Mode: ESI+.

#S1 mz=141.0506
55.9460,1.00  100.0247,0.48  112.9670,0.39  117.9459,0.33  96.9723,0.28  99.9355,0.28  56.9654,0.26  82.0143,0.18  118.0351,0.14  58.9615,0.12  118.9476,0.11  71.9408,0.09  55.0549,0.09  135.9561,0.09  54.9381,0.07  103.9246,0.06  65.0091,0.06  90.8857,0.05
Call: Not annotated. It comes off at 107 s.

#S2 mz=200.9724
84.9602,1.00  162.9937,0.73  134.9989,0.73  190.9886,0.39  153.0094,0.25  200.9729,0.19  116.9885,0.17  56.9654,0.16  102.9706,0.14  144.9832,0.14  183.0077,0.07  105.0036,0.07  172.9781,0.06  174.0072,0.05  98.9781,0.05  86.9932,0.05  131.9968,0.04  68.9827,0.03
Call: Unassigned. It comes off at 107 s.

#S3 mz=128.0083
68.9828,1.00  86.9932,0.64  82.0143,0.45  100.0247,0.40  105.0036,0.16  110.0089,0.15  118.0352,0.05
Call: Unassigned. It comes off at 108 s.

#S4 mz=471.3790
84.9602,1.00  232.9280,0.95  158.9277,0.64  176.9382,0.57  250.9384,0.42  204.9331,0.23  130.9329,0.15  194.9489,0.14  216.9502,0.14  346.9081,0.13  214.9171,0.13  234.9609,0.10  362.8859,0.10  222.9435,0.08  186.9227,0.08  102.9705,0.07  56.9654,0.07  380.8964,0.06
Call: No annotation. It comes off at 100 s.

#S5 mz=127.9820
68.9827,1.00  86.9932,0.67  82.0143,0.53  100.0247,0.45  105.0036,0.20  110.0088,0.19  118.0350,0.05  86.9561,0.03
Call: Unknown. It comes off at 109 s.

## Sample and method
Organism or sample type: Arabidopsis thaliana
Mass spectrometer: Q Exactive
Sample: genotype: wild type (Col); material: leaves; setting: ambient light; treatment: wounding; time: 6 h after wounding; method: C18 reverse phase, positive ESI, Q Exactive; extract: methanol-water (1:1)
Title: Athaliana WT mutant 0-6h positive mode
